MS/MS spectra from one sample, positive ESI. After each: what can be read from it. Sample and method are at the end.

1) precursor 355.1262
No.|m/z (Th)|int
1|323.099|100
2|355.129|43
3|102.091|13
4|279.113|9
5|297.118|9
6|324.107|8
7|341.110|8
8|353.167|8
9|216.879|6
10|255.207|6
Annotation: C17H20N2NaO5+; most likely C17H20N2O5 as [M+Na]+. No structure assigned. This ion alone may not settle the call. RT 4.0 min.
Peak assignments: 355.129 precursor; 341.110 C16H18N2NaO5+ loss of CH2; 323.099 C16H16N2NaO4+ loss of CH4O; 279.113 C17H15N2O2+ loss of H5NaO3; 102.091 C5H12NO+

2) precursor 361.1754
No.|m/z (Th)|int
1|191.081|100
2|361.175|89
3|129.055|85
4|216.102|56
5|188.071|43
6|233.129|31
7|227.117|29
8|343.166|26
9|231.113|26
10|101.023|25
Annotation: Ion formula probably C19H25N2O5+. RT 5.1 min.
Peak assignments: 361.175 precursor; 343.166 C19H23N2O4+ loss of H2O; 231.113 C13H15N2O2+; 227.117 C14H15N2O+; 216.102 C13H14NO2+; 191.081 C10H11N2O2+; 188.071 C11H10NO2+; 129.055 C6H9O3+; 101.023 C4H5O3+

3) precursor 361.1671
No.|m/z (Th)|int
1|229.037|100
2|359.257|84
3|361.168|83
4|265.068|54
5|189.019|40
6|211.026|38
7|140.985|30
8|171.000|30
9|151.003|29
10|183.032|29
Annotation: No annotation. RT 10.0 min.

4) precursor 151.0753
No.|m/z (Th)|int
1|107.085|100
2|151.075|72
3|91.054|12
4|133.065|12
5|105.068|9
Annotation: Ion formula C9H11O2+; adduct and structure open. Likely class: Benzene and substituted derivatives. RT 4.8 min.
Peak assignments: 151.075 precursor; 133.065 C9H9O+ loss of H2O; 107.085 C8H11+ loss of CO2; 91.054 C7H7+ loss of C2H4O2

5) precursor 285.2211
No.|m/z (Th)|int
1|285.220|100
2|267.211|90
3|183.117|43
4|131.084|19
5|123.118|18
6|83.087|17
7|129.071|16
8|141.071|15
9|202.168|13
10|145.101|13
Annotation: Ion formula C20H29O+; adduct and structure open. RT 9.5 min.
Peak assignments: 285.220 precursor; 267.211 C20H27+ loss of H2O; 183.117 C14H15+; 145.101 C11H13+; 129.071 C10H9+

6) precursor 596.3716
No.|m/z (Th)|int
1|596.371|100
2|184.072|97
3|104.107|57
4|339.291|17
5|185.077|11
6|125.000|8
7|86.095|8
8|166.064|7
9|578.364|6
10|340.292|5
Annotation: [M+H]+ of LPC 24:6, C32H54NO7P. RT 8.1 min.
Peak assignments: 596.371 precursor; 339.291 C24H37N+•; 184.072 C5H15NO4P+; 166.064 C12H8N+; 125.000 C2H6O4P+; 104.107 C5H14NO+

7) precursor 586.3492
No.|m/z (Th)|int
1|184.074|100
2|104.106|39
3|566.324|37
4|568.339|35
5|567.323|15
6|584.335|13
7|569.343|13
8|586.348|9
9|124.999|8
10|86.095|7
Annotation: C30H53NO8P+; most likely C30H52NO8P as [M+H]+. No structure assigned. RT 6.5 min.
Peak assignments: 586.348 precursor; 568.339 C30H51NO7P+ loss of H2O; 184.074 C5H15NO4P+; 124.999 C2H6O4P+; 104.106 C5H14NO+; 86.095 C5H12N+

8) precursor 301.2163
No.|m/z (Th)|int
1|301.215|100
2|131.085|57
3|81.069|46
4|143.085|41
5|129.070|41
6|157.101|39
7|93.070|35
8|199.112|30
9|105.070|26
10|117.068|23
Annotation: Ion formula C20H29O2+; adduct and structure open. RT 6.8 min.
Peak assignments: 301.215 precursor; 199.112 C14H15O+; 157.101 C12H13+; 143.085 C11H11+; 131.085 C10H11+; 129.070 C10H9+; 105.070 C8H9+; 93.070 C7H9+; 81.069 C6H9+

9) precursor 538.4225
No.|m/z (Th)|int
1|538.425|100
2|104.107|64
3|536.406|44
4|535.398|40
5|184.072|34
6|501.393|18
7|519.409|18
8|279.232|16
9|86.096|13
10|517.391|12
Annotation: C28H61NO6P+; most likely C28H60NO6P as [M+H]+. No structure assigned. RT 9.9 min.
Peak assignments: 538.425 precursor; 279.232 C18H31O2+; 184.072 C5H15NO4P+; 104.107 C5H14NO+; 86.096 C5H12N+

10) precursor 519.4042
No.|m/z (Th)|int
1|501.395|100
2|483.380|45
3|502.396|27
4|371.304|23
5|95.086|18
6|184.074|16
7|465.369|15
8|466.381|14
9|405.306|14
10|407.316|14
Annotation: Ion formula C32H55O5+; adduct and structure open. RT 9.7 min.
Peak assignments: 501.395 C32H53O4+ loss of H2O; 466.381 C32H50O2+•; 407.316 C25H43O4+; 184.074 C9H12O4+•; 95.086 C7H11+

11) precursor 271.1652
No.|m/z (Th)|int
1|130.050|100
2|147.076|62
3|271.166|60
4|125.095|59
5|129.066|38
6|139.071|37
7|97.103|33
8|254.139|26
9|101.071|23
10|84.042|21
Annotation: Ion formula C13H23N2O4+; adduct and structure open. RT 3.6 min.
Peak assignments: 271.166 precursor; 254.139 C13H20NO4+ loss of NH3; 147.076 C5H11N2O3+; 139.071 C3H11N2O4+; 130.050 C5H8NO3+; 129.066 C5H9N2O2+; 125.095 C8H13O+; 101.071 C4H9N2O+

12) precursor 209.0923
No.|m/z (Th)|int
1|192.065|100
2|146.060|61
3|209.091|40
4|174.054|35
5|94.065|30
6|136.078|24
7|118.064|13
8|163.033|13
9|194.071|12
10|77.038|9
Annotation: [M+H]+ of C10H12N2O3: Kynurenine, Nc1ccccc1C(=O)CC(N)C(=O)O. RT 1.1 min.
Peak assignments: 209.091 precursor; 192.065 C10H10NO3+ loss of NH3; 174.054 C10H8NO2+ loss of H2O + NH3; 146.060 C9H8NO+ loss of CH5NO2; 118.064 C8H8N+ loss of C2H5NO3; 94.065 C6H8N+ (*c1ccccc1N); 77.038 C6H5+ phenyl
Chance of each structure for C10H12N2O3 [M+H]+: Kynurenine, Nc1ccccc1C(=O)CC(N)C(=O)O: 0.91; other: 0.09

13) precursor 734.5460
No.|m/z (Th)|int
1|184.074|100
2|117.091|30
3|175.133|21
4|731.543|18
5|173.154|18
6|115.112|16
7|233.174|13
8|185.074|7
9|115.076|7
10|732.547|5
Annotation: Ion formula C41H78NNaO6P+; adduct and structure open. This ion alone may not settle the call. RT 13.6 min.
Peak assignments: 175.133 C9H19O3+; 173.154 C10H21O2+; 117.091 C6H13O2+; 115.112 C7H15O+; 115.076 C6H11O2+

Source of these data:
Species: Homo sapiens
MS platform: maXis 4G
Preparation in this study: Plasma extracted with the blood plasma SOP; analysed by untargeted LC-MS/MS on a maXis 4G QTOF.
Clinical group: healthy
Material: blood plasma
Title: Nobel twin study blood plasma
